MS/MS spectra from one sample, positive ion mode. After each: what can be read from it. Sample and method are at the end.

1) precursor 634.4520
85.1012 (202, C6H13+ (*CCCCCC)), 87.0441 (178, C4H7O2+), 89.0597 (999, C4H9O2+ (*CCOCCO)), 91.0543 (34, C7H7+ benzyl/tropylium), 93.0699 (45, C7H9+), 119.0493 (31, C8H7O+), 119.0857 (32, C9H11+), 121.0648 (282, C8H9O+), 131.0703 (50, C6H11O3+), 133.0858 (545, C6H13O3+ (*CCOCCOCCO)), 135.0803 (65, C9H11O+), 147.0802 (147, C10H11O+), 149.0961 (84, C10H13O+), 163.1114 (67, C11H15O+), 165.0909 (108, C10H13O2+), 177.1122 (130, C8H17O4+ (*CCOCCOCCOCCO)), 191.1065 (32, C12H15O2+), 209.1169 (47, C12H17O3+), 247.2055 (315, C17H27O+ (*CCOc1ccc(CCCCCCCCC)cc1)), 291.2315 (328, C19H31O2+ (*CCOCCOc1ccc(CCCCCCCCC)cc1)), 335.2581 (52, C21H35O3+ (*CCOCCOCCOc1ccc(CCCCCCCCC)cc1)), 491.2857 (42, C24H43O10+ (*c1ccc(OCCOCCOCCOCCOCCOCCOCCOCCOCCO)cc1)), 617.4256 (128, C33H61O10+ loss of NH3), 634.4550 (61, precursor)
Result: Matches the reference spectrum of Nonoxynol-9. Formula C33H60O10, ion [M+NH4]+, structure C(CO)OCCOCCOCCOCCOCCOCCOCCOCCOc1ccc(CCCCCCCCC)cc1. (Benzenoids / Phenol ethers). Retention time: 5.6 min.

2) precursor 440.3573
85.1013 (207, C6H13+), 89.0597 (999, C4H9O2+), 90.9767 (72), 133.0859 (493, C6H13O3+), 177.1122 (126, C8H17O4+), 283.1749 (209, C12H27O7+), 372.1657 (121), 423.3303 (148, C22H47O7+ loss of NH3)
Result: Ion C22H50NO7+, likely [M+NH4]+ of C22H46O7; structure open. Likely class: Organooxygen compounds. (p = 0.97). Retention time: 5.1 min.
Candidates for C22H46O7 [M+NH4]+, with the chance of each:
CCCCCCCCCCOCCOCCOCCOCCOCCOCCO (0.45)
CC(C)CCCCCCCOCCOCCOCCOCCOCCOCCO (0.06)
something else (0.49)

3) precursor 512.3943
81.0700 (130, C6H9+), 84.0808 (60, C5H10N+), 95.0855 (31), 102.0913 (315, C5H12NO+), 123.1167 (308, C9H15+), 255.2316 (711, C16H31O2+), 312.2891 (999, C19H38NO2+), 338.3052 (45, C21H40NO2+), 512.3943 (446, precursor)
Result: Tentative composition C29H54NO6+. (p = 0.77). Retention time: 5.3 min.

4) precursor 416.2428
75.0443 (59, C3H7O2+), 107.0854 (68, C8H11+), 113.0596 (32), 119.0856 (999, C9H11+), 131.0701 (61, C6H11O3+), 133.0648 (525, C9H9O+), 135.0804 (189, C9H11O+), 251.1274 (35), 265.1438 (56, C15H21O4+)
Result: Ion C24H34NO5+, likely [M+NH4]+ of C24H30O5; structure open. (p = 0.97). Retention time: 5.1 min.

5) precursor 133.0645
79.0544 (122, C6H7+ loss of C3H2O), 95.0492 (16), 103.0542 (56, C8H7+ loss of CH2O), 105.0699 (480, C8H9+ loss of CO), 123.0804 (254), 133.0649 (999, precursor)
Result: Composition C9H9O+; not identified further. (p = 1.00). Retention time: 5.1 min.

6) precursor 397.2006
83.0493 (107, C5H7O+), 95.0491 (999, C6H7O+), 107.0856 (55, C8H11+), 113.0596 (57, C6H9O2+), 119.0855 (556, C9H11+), 133.0648 (130, C9H9O+), 135.0803 (70, C9H11O+), 263.1281 (35)
Result: Tentative composition C24H29O5+. (p = 0.83). Retention time: 5.5 min.

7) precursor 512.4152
89.0597 (999, C4H9O2+), 133.0860 (657, C6H13O3+), 177.1120 (138, C8H17O4+), 255.2307 (48), 327.2009 (368, C14H31O8+), 414.2076 (30)
Result: Ion C26H58NO8+, likely [M+NH4]+ of C26H54O8; structure open. Likely class: Organooxygen compounds. (p = 0.95). Retention time: 5.7 min.
Candidates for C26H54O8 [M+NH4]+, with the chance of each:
Dodecylheptaglycol, CCCCCCCCCCCCOCCOCCOCCOCCOCCOCCOCCO (0.30)
CCCCCCCCCCC(C)OCCOCCOCCOCCOCCOCCOCCO (in silico) (0.05)
something else (0.65)

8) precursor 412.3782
81.0700 (30), 84.0809 (35), 85.0649 (67, C5H9O+), 102.0913 (184, C5H12NO+), 123.1168 (44, C9H15+), 255.2317 (666, C16H31O2+), 272.2581 (145, C16H34NO2+), 312.2892 (904, C19H38NO2+), 412.3783 (999, precursor)
Result: Ion C25H50NO3+, likely [M+H]+ of C25H49NO3; structure open. Likely class: Fatty Acyls. (p = 0.90). Retention time: 5.1 min.
Candidates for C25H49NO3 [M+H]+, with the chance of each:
CCCCCCCCCCCCCC(=O)OCCN1C(C)(C)CC(O)CC1(C)C (in silico) (0.18)
something else (0.82)

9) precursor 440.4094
81.0700 (41, C6H9+), 84.0809 (57, C5H10N+), 85.0648 (80, C5H9O+), 102.0913 (247, C5H12NO+), 123.1168 (52, C9H15+), 283.2627 (774, C18H35O2+), 300.2891 (119, C18H38NO2+), 340.3210 (948, C21H42NO2+), 440.4095 (999, precursor)
Result: Ion C27H54NO3+, likely [M+H]+ of C27H53NO3; structure open. Likely class: Fatty Acyls. (p = 0.98). Retention time: 5.7 min.
Candidates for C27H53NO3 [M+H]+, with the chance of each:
CCCCCCCCCCCCCCCC(=O)OCCN1C(C)(C)CC(O)CC1(C)C (in silico) (0.20)
something else (0.80)

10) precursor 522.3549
86.0965 (210, C5H12N+), 104.1070 (709, C5H14NO+), 124.9998 (93, C2H6O4P+), 184.0734 (999, C5H15NO4P+), 504.3442 (85, C26H51NO6P+ loss of H2O), 522.3553 (180, precursor)
Result: Lipid: LPC 18:1 (C26H52NO7P, [M+H]+). Retention time: 5.2 min.

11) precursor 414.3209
85.1012 (182, C6H13+), 89.0598 (491), 91.0542 (30), 93.0699 (80, C7H9+), 97.0648 (324, C6H9O+), 119.0855 (515, C9H11+), 121.0647 (693, C8H9O+), 133.0648 (951, C9H9O+), 133.0857 (257), 135.0806 (53, C9H11O+), 147.0803 (58, C10H11O+), 149.0964 (33), 165.0911 (442, C10H13O2+), 177.1119 (73), 183.1017 (47, C10H15O3+), 209.1173 (123, C12H17O3+), 247.1329 (424), 247.2054 (70), 271.1538 (999, C14H23O5+), 291.2312 (94), 397.2955 (138, C23H41O5+ loss of NH3)
Result: Composition C23H44NO5+; not identified further. (p = 1.00). Retention time: 5.6 min.

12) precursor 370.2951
85.1013 (298, C6H13+), 89.0597 (351), 93.0699 (124, C7H9+), 95.0492 (33), 121.0648 (999, C8H9O+), 133.0860 (187), 139.0755 (82, C8H11O2+), 147.0803 (57, C10H11O+), 165.0911 (619, C10H13O2+), 183.1017 (31), 209.1171 (36), 219.0677 (31), 220.0581 (81), 227.1279 (840, C12H19O4+), 327.1112 (191), 355.1439 (69)
Result: Ion C21H40NO4+, likely [M+NH4]+ of C21H36O4; structure open. (p = 0.98). Retention time: 5.6 min.
Candidates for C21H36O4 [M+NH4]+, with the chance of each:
CCCCCCC(C)(C)c1ccc(OCCOCCOCCO)cc1 (0.29)
something else (0.71)

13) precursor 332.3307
91.0542 (48, C7H7+), 119.0855 (999, C9H11+), 212.2373 (134, C14H30N+), 332.3310 (391, precursor)
Result: Composition C23H42N+; not identified further. Likely class: Benzene and substituted derivatives. (p = 1.00). Retention time: 5.4 min.

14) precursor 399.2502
98.9841 (54, H4O4P+), 101.0961 (64, C6H13O+ (*CCOCCCC)), 107.0853 (90, C8H11+), 119.0855 (999, C9H11+), 120.0888 (612), 121.0921 (149), 133.0647 (60, C9H9O+), 135.0802 (94, C9H11O+), 136.0840 (59), 194.9350 (66), 199.0728 (165, C6H16O5P+), 262.9224 (57), 299.1624 (89, C12H28O6P+ (*OP(=O)(OCCOCCCC)OCCOCCCC))
Result: C18H39O7P, seen as [M+H]+; assigned to Tri(butoxyethyl)phosphate, CCCCOCCOP(=O)(OCCOCCCC)OCCOCCCC. (p = 0.91). Retention time: 5.3 min.
Candidates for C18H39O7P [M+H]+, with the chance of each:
Tri(butoxyethyl)phosphate, CCCCOCCOP(=O)(OCCOCCCC)OCCOCCCC (0.91)
something else (0.09)

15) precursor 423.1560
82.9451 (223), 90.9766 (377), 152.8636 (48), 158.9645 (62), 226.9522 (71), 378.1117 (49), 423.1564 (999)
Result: No annotation. Retention time: 5.1 min.

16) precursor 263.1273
83.0492 (136, C5H7O+), 95.0491 (999, C6H7O+), 107.0856 (30), 113.0597 (46, C6H9O2+), 133.0647 (340, C9H9O+), 173.0960 (164, C12H13O+ loss of C3H6O3), 263.1278 (87, precursor)
Result: Composition C15H19O4+; not identified further. (p = 1.00). Retention time: 5.5 min.

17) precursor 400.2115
83.0493 (235, C5H7O+), 133.0647 (999, C9H9O+), 233.1172 (354, C14H17O3+)
Result: Ion C23H30NO5+, likely [M+NH4]+ of C23H26O5; structure open. Likely class: Benzene and substituted derivatives. (p = 0.95). Retention time: 5.6 min.

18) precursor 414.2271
83.0493 (428, C5H7O+), 85.0285 (39), 91.0543 (36), 95.0491 (314, C6H7O+), 107.0855 (128, C8H11+), 111.0441 (95, C6H7O2+), 113.0596 (169, C6H9O2+), 119.0855 (999, C9H11+), 129.0544 (81, C6H9O3+), 133.0647 (946, C9H9O+), 133.1012 (79, C10H13+), 135.0803 (246, C9H11O+), 157.1011 (86, C12H13+), 159.1168 (81, C12H15+), 171.1166 (114, C13H15+), 173.0961 (525, C12H13O+), 187.1118 (150, C13H15O+), 199.1113 (123, C14H15O+), 217.1223 (265, C14H17O2+), 263.1276 (674, C15H19O4+)
Result: Composition C24H32NO5+; not identified further. (p = 0.97). Retention time: 5.5 min.

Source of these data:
Sample origin: Homo sapiens
MS platform: Q Exactive
Clinical group: no disease reported
Method: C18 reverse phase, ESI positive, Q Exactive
Extract: methanol-water (1:1)
Material: tooth powder
Title: phase2 1000 teeth
Tags: Teeth, Stains
